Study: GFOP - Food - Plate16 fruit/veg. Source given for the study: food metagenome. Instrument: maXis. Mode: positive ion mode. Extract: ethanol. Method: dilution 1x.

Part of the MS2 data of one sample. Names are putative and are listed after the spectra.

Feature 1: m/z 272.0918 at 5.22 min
183.0676 / 2
211.0634 / 1
214.0500 / 7 = C12H8NO3+ (C3H6O lost)
228.0655 / 3
229.0732 / 5
242.0447 / 8 = C13H8NO4+ (C2H6 lost)
243.0472 / 1
257.0683 / 100 = C14H11NO4+•
258.0714 / 13
259.0739 / 1
272.0918 / 18 = precursor
Feature 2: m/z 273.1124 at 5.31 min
133.0647 / 15 = C9H9O+ (C7H8O3 lost)
161.0600 / 89 = C10H9O2+ (C6H8O2 lost)
173.0603 / 10 = C11H9O2+ (C5H8O2 lost)
188.0469 / 9
189.0543 / 22 = C11H9O3+ (C5H8O lost)
202.0623 / 9
203.0703 / 26 = C12H11O3+ (C4H6O lost)
205.0504 / 18 = C11H9O4+ (C5H8 lost)
215.0703 / 16 = C13H11O3+ (C3H6O lost)
217.0494 / 9 = C12H9O4+ (C4H8 lost)
219.0658 / 100 = C12H11O4+ (C4H6 lost)
220.0688 / 9
227.0695 / 20 = C14H11O3+ (C2H6O lost)
229.0496 / 32 = C13H9O4+ (C3H8 lost)
229.0725 / 26
230.0568 / 15 = C13H10O4+•
231.0647 / 15 = C13H11O4+ (C3H6 lost)
233.0813 / 10 = C13H13O4+ (C3H4 lost)
242.0945 / 14 = C15H14O3+•
243.0659 / 71 = C14H11O4+ (C2H6 lost)
244.0688 / 12
257.0693 / 18
Feature 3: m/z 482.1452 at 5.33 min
240.0666 / 1
244.0607 / 41 = C13H10NO4+
245.0638 / 6
257.0682 / 2
258.0760 / 1
270.0753 / 2
272.0555 / 100 = C14H10NO5+
273.0599 / 22
274.0679 / 6
314.0652 / 2
452.1345 / 2
464.1344 / 9 = C25H22NO8+ (H2O lost)
465.1381 / 3
482.1448 / 35 = precursor
Feature 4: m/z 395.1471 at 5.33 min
107.0847 / 4 = C8H11+
109.0292 / 4 = C6H5O2+
112.0745 / 5
121.1006 / 4 = C9H13+
126.0897 / 5
127.0999 / 5
135.1151 / 10
136.1251 / 9
153.1292 / 5
189.0551 / 4 = C11H9O3+
193.1198 / 30 = C10H18NaO2+
194.1263 / 4
195.1610 / 8
203.0312 / 9 = C9H8NaO4+ (C12H16O2 lost)
208.0367 / 13 = C10H8O5+•
223.0621 / 43
224.0089 / 91
225.0159 / 100 = C11H6NaO4+ (C10H18O2 lost)
226.0199 / 13
242.0192 / 15 = C11H7NaO5+•
243.0261 / 15 = C11H8NaO5+ (C10H16O lost)
395.1473 / 34 = precursor
Feature 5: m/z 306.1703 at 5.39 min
103.0558 / 1
131.0491 / 21 = C9H7O+ (C8H17NO3 lost)
132.0518 / 2
142.0641 / 11
159.0434 / 5 = C10H7O2+ (C7H17NO2 lost)
160.0757 / 2
161.0618 / 4
173.0583 / 2
175.0399 / 1
177.0533 / 5
187.0400 / 2
189.0550 / 100 = C11H9O3+ (C6H15NO lost)
190.0577 / 10
191.0641 / 1
198.1275 / 11 = C14H16N+ (C3H8O4 lost)
199.1317 / 2
201.0528 / 2
243.1018 / 9 = C15H15O3+ (C2H9NO lost)
244.1063 / 1
261.1100 / 4
289.0554 / 2
289.0894 / 1
Feature 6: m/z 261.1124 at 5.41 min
103.0542 / 9 = C8H7+ (C7H10O4 lost)
105.0421 / 1
105.0698 / 1
117.0699 / 1
131.0490 / 100 = C9H7O+ (C6H10O3 lost)
132.0523 / 9
133.0642 / 2
144.0808 / 4
145.0655 / 1
159.0441 / 10 = C10H7O2+ (C5H10O2 lost)
160.0490 / 1
161.0598 / 6 = C10H9O2+ (C5H8O2 lost)
173.0598 / 2
175.0396 / 2
177.0550 / 2
187.0397 / 2
189.0548 / 82 = C11H9O3+ (C4H8O lost)
190.0581 / 8
201.0544 / 2
203.0703 / 1
213.0553 / 1
243.1020 / 2
Feature 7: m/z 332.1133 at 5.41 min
228.0662 / 2
256.0607 / 8 = C14H10NO4+ (C3H8O2 lost)
257.0665 / 2
259.0474 / 2
260.0550 / 6 = C13H10NO5+ (C4H8O lost)
270.0748 / 2
271.0843 / 27 = C15H13NO4+•
272.0873 / 4
274.0704 / 6 = C14H12NO5+ (C3H6O lost)
281.0684 / 3
284.0558 / 11 = C15H10NO5+ (C2H8O lost)
287.0796 / 2
288.0866 / 4
299.0792 / 38 = C16H13NO5+•
300.0830 / 6
302.0660 / 16 = C15H12NO6+ (C2H6 lost)
303.0697 / 2
316.0820 / 5 = C16H14NO6+ (CH4 lost)
317.0896 / 100 = C16H15NO6+•
318.0927 / 13
319.0951 / 2
332.1129 / 58 = precursor
Feature 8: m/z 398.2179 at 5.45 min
81.0705 / 8 = C6H9+
87.0444 / 4 = C4H7O2+
95.0851 / 5 = C7H11+
137.1322 / 28 = C10H17+
138.1343 / 4
140.0347 / 7 = C6H6NO3+
156.0657 / 4 = C7H10NO3+
158.0455 / 5 = C6H8NO4+
176.0550 / 5 = C6H10NO5+
184.0610 / 7 = C8H10NO4+
196.0634 / 6
226.0725 / 10
242.0655 / 8 = C10H12NO6+ (C10H20O lost)
244.0822 / 14 = C10H14NO6+ (C10H18O lost)
260.0783 / 5
262.0911 / 5 = C10H16NO7+ (C10H16 lost)
310.2008 / 8 = C17H28NO4+ (C3H4O3 lost)
312.1809 / 15 = C16H26NO5+ (C4H6O2 lost)
370.2236 / 23 = C19H32NO6+ (CO lost)
371.2241 / 5
380.2085 / 11
398.2184 / 100 = precursor
Feature 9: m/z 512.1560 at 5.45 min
189.0550 / 2
192.0779 / 1
241.0374 / 2
259.0471 / 4
261.1137 / 2
274.0713 / 9 = C14H12NO5+
283.0948 / 2
287.0416 / 5
288.0480 / 1
289.0563 / 2
302.0662 / 100 = C15H12NO6+
303.0698 / 20
304.0724 / 4
465.2458 / 3
479.1221 / 2
482.1426 / 1
494.1451 / 7 = C26H24NO9+ (H2O lost)
495.1492 / 3
497.1413 / 1
509.2346 / 4
510.2365 / 2
512.1555 / 26 = precursor
Feature 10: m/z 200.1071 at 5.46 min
117.0572 / 7
128.0512 / 7
129.0686 / 5
130.0650 / 100 = C9H8N+ (C4H6O lost)
131.0684 / 7
132.0445 / 30 = C8H6NO+ (C5H8 lost)
143.0727 / 12 = C10H9N+•
144.0807 / 10 = C10H10N+ (C3H4O lost)
146.0599 / 21 = C9H8NO+ (C4H6 lost)
156.0810 / 14 = C11H10N+ (C2H4O lost)
157.0888 / 16 = C11H11N+•
158.0601 / 98 = C10H8NO+ (C3H6 lost)
158.0950 / 6
159.0645 / 14
167.0731 / 30 = C12H9N+•
168.0793 / 6
170.0599 / 36 = C11H8NO+ (C2H6 lost)
172.0759 / 12 = C11H10NO+ (C2H4 lost)
172.1118 / 6 = C12H14N+ (CO lost)
182.0953 / 17
184.0761 / 23 = C12H10NO+ (CH4 lost)
200.1075 / 17 = precursor
Feature 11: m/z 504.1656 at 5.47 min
167.0853 / 6 = C13H11+
175.0382 / 3
183.0801 / 3
195.0806 / 10
196.0856 / 3
197.0957 / 4 = C14H13O+
215.1070 / 3
237.1865 / 3
244.0608 / 22
245.0630 / 3
247.0962 / 4 = C14H15O4+
270.0771 / 3
271.0833 / 3
272.0556 / 100
273.0618 / 60
274.0702 / 43
275.0726 / 7
463.2302 / 4
468.1430 / 8 = C21H19FN7O5+ (2 H2O lost)
486.1548 / 27 = C21H21FN7O6+ (H2O lost)
487.1590 / 11
504.1657 / 16 = precursor
Feature 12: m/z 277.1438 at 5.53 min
103.0546 / 4
105.0711 / 2
131.0489 / 49 = C9H7O+ (C7H14O3 lost)
132.0524 / 5
143.0866 / 2
149.0596 / 6
159.0428 / 9
161.0597 / 9 = C10H9O2+ (C6H12O2 lost)
171.0803 / 3 = C12H11O+ (C4H10O3 lost)
173.0569 / 2
175.0394 / 2 = C10H7O3+ (C6H14O lost)
177.0547 / 2 = C10H9O3+ (C6H12O lost)
187.0377 / 3
189.0551 / 100 = C11H9O3+ (C5H12O lost)
190.0578 / 11
191.0706 / 2
201.0514 / 4
203.1067 / 14
204.1113 / 2
219.0579 / 3
243.1012 / 6 = C15H15O3+ (CH6O lost)
261.1142 / 3
Feature 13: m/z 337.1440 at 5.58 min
93.0704 / 5 = C7H9+
105.0707 / 4 = C8H9+
107.0856 / 33 = C8H11+
121.1003 / 6 = C9H13+
131.0477 / 4
135.1173 / 11 = C10H15+
147.0430 / 5
159.0440 / 10 = C10H7O2+ (C11H14O2 lost)
163.0391 / 5 = C9H7O3+ (C12H14O lost)
187.0397 / 14 = C11H7O3+ (C10H14O lost)
201.0197 / 5
203.0343 / 37 = C11H7O4+ (C10H14 lost)
204.0376 / 4
215.0341 / 100 = C12H7O4+ (C9H14 lost)
215.0688 / 4
216.0384 / 9
229.0492 / 5 = C13H9O4+ (C8H12 lost)
237.0922 / 5
243.0654 / 6 = C14H11O4+ (C7H10 lost)
281.0789 / 7
291.1377 / 4 = C20H19O2+ (CH2O2 lost)
337.1439 / 25 = precursor
Feature 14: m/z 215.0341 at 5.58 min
77.0385 / 3
95.0498 / 2
102.0471 / 2
103.0539 / 15
105.0441 / 8
115.0515 / 2
131.0491 / 100 = C9H7O+ (C3O3 lost)
132.0528 / 7
159.0440 / 48 = C10H7O2+ (C2O2 lost)
160.0452 / 2
169.0273 / 2
171.0448 / 2
177.0536 / 1
186.0500 / 1
187.0381 / 32 = C11H7O3+ (CO lost)
188.0410 / 2
215.0347 / 14 = precursor
Feature 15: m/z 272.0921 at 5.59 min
186.0551 / 1
200.0711 / 2
201.0784 / 4
214.0501 / 9 = C12H8NO3+ (C3H6O lost)
215.0540 / 1
228.0658 / 3
229.0736 / 20 = C13H11NO3+•
230.0772 / 3
244.0972 / 5 = C14H14NO3+ (CO lost)
257.0686 / 100 = C14H11NO4+•
258.0718 / 14
259.0741 / 2
272.0921 / 99 = precursor
Feature 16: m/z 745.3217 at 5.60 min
93.0699 / 1
107.0856 / 2
135.1167 / 11 = C10H15+
136.1207 / 1
153.1275 / 41 = C10H17O+
154.1310 / 4
203.0341 / 100 = C11H7O4+
204.0374 / 12
205.0396 / 1
215.0344 / 9 = C12H7O4+
216.0385 / 1
337.1445 / 3
355.1543 / 2
Feature 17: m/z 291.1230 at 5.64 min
103.0542 / 1
105.0696 / 3
118.0411 / 2
133.0645 / 9 = C9H9O+ (C7H10O4 lost)
146.0361 / 2
161.0598 / 61 = C10H9O2+ (C6H10O3 lost)
162.0632 / 6
189.0548 / 7 = C11H9O3+ (C5H10O2 lost)
191.0702 / 2
207.0649 / 4
219.0654 / 100 = C12H11O4+ (C4H8O lost)
220.0686 / 11
221.0706 / 1
243.0653 / 2
273.1123 / 1
Feature 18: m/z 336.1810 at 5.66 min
133.0635 / 2
149.0234 / 2
161.0600 / 21 = C10H9O2+ (C8H17NO3 lost)
162.0627 / 2
189.0543 / 3
203.0688 / 1
207.0641 / 2
219.0653 / 100 = C12H11O4+ (C6H15NO lost)
220.0681 / 10
221.0689 / 1
231.0665 / 1
233.0835 / 1
273.1135 / 4
Feature 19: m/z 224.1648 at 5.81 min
81.0707 / 12 = C6H9+ (C7H13NO2 lost)
82.0654 / 2
93.0689 / 5 = C7H9+ (C6H13NO2 lost)
94.0742 / 3
95.0863 / 14 = C7H11+ (C6H11NO2 lost)
105.0700 / 3
107.0781 / 2
108.0803 / 13 = C7H10N+ (C6H12O2 lost)
119.0846 / 3
122.0961 / 6 = C8H12N+ (C5H10O2 lost)
123.1174 / 15 = C9H15+ (C4H7NO2 lost)
136.1126 / 3
137.1331 / 6 = C10H17+ (C3H5NO2 lost)
147.1180 / 8
149.0223 / 2
149.1205 / 5
150.1268 / 3
162.1309 / 3
164.1436 / 100 = C11H18N+ (C2H4O2 lost)
165.1481 / 10
166.1587 / 4
224.1652 / 26 = precursor
Feature 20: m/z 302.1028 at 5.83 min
230.0820 / 2
231.0890 / 1
241.0740 / 3
242.0595 / 1
242.0796 / 1
244.0608 / 9 = C13H10NO4+ (C3H6O lost)
245.0642 / 1
257.0680 / 6
258.0760 / 15 = C14H12NO4+ (C2H4O lost)
259.0829 / 7
260.0860 / 1
269.0686 / 7
270.0758 / 4 = C15H12NO4+ (CH4O lost)
272.0556 / 17 = C14H10NO5+ (C2H6 lost)
273.0592 / 3
286.0714 / 16 = C15H12NO5+ (CH4 lost)
287.0792 / 100 = C15H13NO5+•
288.0825 / 15
289.0833 / 2
302.1028 / 74 = precursor
Feature 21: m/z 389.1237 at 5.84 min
165.0540 / 4 = C9H9O3+
203.0348 / 10
273.0655 / 5
285.0778 / 4
299.0881 / 5
313.0701 / 29 = C17H13O6+ (C3H8O2 lost)
314.0779 / 8
316.0546 / 4
328.0944 / 19 = C18H16O6+•
331.0815 / 100 = C17H15O7+ (C3H6O lost)
332.0858 / 18
341.0647 / 17 = C18H13O7+ (C2H8O lost)
342.0699 / 4
343.0802 / 4 = C18H15O7+ (C2H6O lost)
355.0829 / 6
356.0902 / 56 = C19H16O7+•
357.0948 / 16
359.0762 / 22 = C18H15O8+ (C2H6 lost)
360.0806 / 5
373.0935 / 11
374.0999 / 28 = C19H18O8+•
389.1234 / 95 = precursor
Feature 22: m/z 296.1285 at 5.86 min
116.0495 / 4
134.0595 / 30 = C8H8NO+ (C10H10O2 lost)
144.0818 / 3
163.0384 / 5 = C9H7O3+ (C9H11N lost)
179.0727 / 3
181.0890 / 3
193.0870 / 10
194.0965 / 100 = C14H12N+ (C4H6O3 lost)
195.0679 / 3
195.1015 / 12
207.1048 / 27 = C15H13N+•
208.0768 / 3
208.1107 / 22
209.1129 / 3
222.0934 / 6
222.1289 / 4
232.1133 / 9
233.1213 / 6
234.1280 / 6 = C17H16N+ (CH2O3 lost)
257.1516 / 3
260.1060 / 4
278.1173 / 7 = C18H16NO2+ (H2O lost)
Feature 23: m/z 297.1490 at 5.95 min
91.0547 / 13 = C7H7+
93.0696 / 25 = C7H9+
107.0854 / 37 = C8H11+ (C11H10O3 lost)
119.0495 / 9 = C8H7O+ (C11H14O2 lost)
135.1165 / 34 = C10H15+ (C9H6O3 lost)
147.0438 / 18 = C9H7O2+ (C10H14O lost)
163.0395 / 100 = C9H7O3+ (C10H14 lost)
173.0598 / 9 = C11H9O2+ (C8H12O lost)
174.0556 / 23
175.0391 / 94 = C10H7O3+ (C9H14 lost)
189.0542 / 19 = C11H9O3+ (C8H12 lost)
199.0393 / 50 = C12H7O3+ (C7H14 lost)
201.0540 / 14 = C12H9O3+ (C7H12 lost)
213.0549 / 28 = C13H9O3+ (C6H12 lost)
219.0253 / 11
225.0237 / 14
227.0709 / 11 = C14H11O3+ (C5H10 lost)
233.0217 / 9
234.0292 / 9
241.0863 / 8 = C15H13O3+ (C4H8 lost)
248.0441 / 65
257.0503 / 27
Feature 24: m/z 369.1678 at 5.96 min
91.0545 / 2 = C7H7+
110.0712 / 3
119.0859 / 2 = C9H11+
147.0433 / 5 = C9H7O2+
153.1273 / 2 = C10H17O+
159.0416 / 2 = C8H8NaO2+
170.0416 / 2
177.1247 / 2 = C10H18NaO+ (C10H8O4 lost)
185.0208 / 27 = C9H6NaO3+ (C11H20O2 lost)
186.0218 / 3
203.0359 / 18
203.1723 / 2
207.1376 / 15 = C13H19O2+ (C7H7NaO3 lost)
208.1408 / 8
209.0267 / 3
237.0090 / 2
258.0740 / 2
286.0738 / 2
300.0979 / 2
337.1465 / 6
337.6551 / 3
369.1683 / 100 = precursor
Feature 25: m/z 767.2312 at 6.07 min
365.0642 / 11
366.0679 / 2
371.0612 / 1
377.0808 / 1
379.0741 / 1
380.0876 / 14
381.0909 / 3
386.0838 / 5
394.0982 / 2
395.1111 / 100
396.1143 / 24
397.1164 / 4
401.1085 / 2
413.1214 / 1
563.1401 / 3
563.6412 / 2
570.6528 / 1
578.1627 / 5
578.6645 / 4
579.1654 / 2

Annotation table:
1 (272.0918): Likely formula C15H13NO4 ([M+H]+, ion C15H14NO4+).
2 (273.1124): The ion is C16H17O4+. (p = 1.00)
3 (482.1452): The ion is C25H24NO9+. (p = 0.98)
4 (395.1471): Likely formula C21H24O6 ([M+Na]+, ion C21H24NaO6+).
Ranked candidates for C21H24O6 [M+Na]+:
CC(=CCOc1c2occc2cc2ccc(=O)oc12)CCC(O)C(C)(C)O (45%)
6',7'-Dihydroxybergamottin, CC(=CCOc1c2ccoc2cc2oc(=O)ccc12)CCC(O)C(C)(C)O (20%)
CC(=CCOc1c2occc2cc2ccc(=O)oc12)CC(O)CC(C)(C)O (3%)
something else (32%)
5 (306.1703): The ion is C17H24NO4+. (p = 1.00)
6 (261.1124): The ion is C15H17O4+. Possibly formed in the source.
7 (332.1133): Likely formula C17H17NO6 ([M+H]+, ion C17H18NO6+). Class: Quinolines and derivatives. (p = 1.00).
Ranked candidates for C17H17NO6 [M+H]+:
1,6-dihydroxy-2,3,5-trimethoxy-10-methylacridin-9-one, COc1cc2c(c(O)c1OC)c(=O)c1ccc(O)c(OC)c1n2C (5%)
Cuspanine, COc1cc2[nH]c3c(OC)c(OC)ccc3c(=O)c2c(O)c1OC (4%)
Atalafoline, COc1ccc2c(=O)c3c(O)c(OC)c(O)cc3n(C)c2c1OC (4%)
something else (87%)
8 (398.2179): The ion is C20H32NO7+.
9 (512.1560): Formula only (level 4): ion C26H26NO10+; adduct uncertain.
10 (200.1071): Likely formula C13H13NO ([M+H]+, ion C13H14NO+). (p = 0.72).
Ranked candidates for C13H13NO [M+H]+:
3-(3'-Methyl-2'-butenylidene)-2-indolinone, CC(C)=CC=C1C(=O)Nc2ccccc21 (18%)
2-(3-methylbut-2-enylidene)-1H-indol-3-one, CC(C)=CC=C1Nc2ccccc2C1=O (14%)
7,7-dimethyl-1H-pyrano[2,3-g]indole, CC1(C)C=Cc2c(ccc3cc[nH]c23)O1 (6%)
something else (62%)
11 (504.1656): Best formula C21H22FN7O7 as [M+H]+; not identified further.
12 (277.1438): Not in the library, but it fragments like Meranzin (COc1ccc2ccc(=O)oc2c1CC(O)C(C)(C)O) offset by -1.9793 = +CH2 -O. Likely C16H20O4, observed as [M+H]+. The link is tentative.
13 (337.1440): The ion is C21H21O4+. (p = 1.00)
14 (215.0341): The ion is C12H7O4+.
15 (272.0921): Likely formula C15H13NO4 ([M+H]+, ion C15H14NO4+). (p = 0.98)
16 (745.3217): The ion is C42H49O12+. Class: Coumarins and derivatives. (p = 1.00).
Ranked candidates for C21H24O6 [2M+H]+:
6',7'-Dihydroxybergamottin, CC(=CCOc1c2ccoc2cc2oc(=O)ccc12)CCC(O)C(C)(C)O (30%)
CC(=CCOc1c2occc2cc2ccc(=O)oc12)CCC(O)C(C)(C)O (28%)
something else (42%)
17 (291.1230): Likely formula C16H18O5 ([M+H]+, ion C16H19O5+). (p = 0.84).
Ranked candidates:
Isosibiricin, COc1cc(OC)c2ccc(=O)oc2c1CC(=O)C(C)C as [M+H]+ (10%)
Sibiricin, COc1cc(OC)c2ccc(=O)oc2c1CC1OC1(C)C as [M+H]+ (4%)
Isomexoticin, COc1cc(OC)c2ccc(=O)oc2c1CC(O)C(C)(C)O as [M+H-H2O]+ (3%)
something else (83%)
18 (336.1810): The ion is C18H26NO5+.
Ranked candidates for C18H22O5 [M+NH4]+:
C=C(C)C(Cc1c(OC)cc(OC)c2ccc(=O)oc12)OCC (in silico) (13%)
something else (87%)
19 (224.1648): Likely formula C13H21NO2 ([M+H]+, ion C13H22NO2+). (p = 0.91)
20 (302.1028): Likely formula C16H15NO5 ([M+H]+, ion C16H16NO5+). (p = 1.00).
Ranked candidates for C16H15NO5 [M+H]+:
Citpressine I, COc1cc(O)c2c(=O)c3ccc(O)c(OC)c3n(C)c2c1 (32%)
grandisine I, COc1cc(O)c2c(=O)c3ccc(OC)c(O)c3n(C)c2c1 (9%)
something else (59%)
21 (389.1237): Formula C20H20O8, ion [M+H]+. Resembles Artemetin (COc1ccc(-c2oc3cc(OC)c(OC)c(O)c3c(=O)c2OC)cc1OC) but not peak for peak; possibly an isomer.
22 (296.1285): Likely formula C18H17NO3 ([M+H]+, ion C18H18NO3+). (p = 0.85)
23 (297.1490): The ion is C19H21O3+. (p = 1.00)
24 (369.1678): Likely formula C20H26O5 ([M+Na]+, ion C20H26NaO5+). Another ion of the same compound would help confirm this.
25 (767.2312): The ion is C40H40NaO14+. Class: Flavonoids. (p = 1.00)
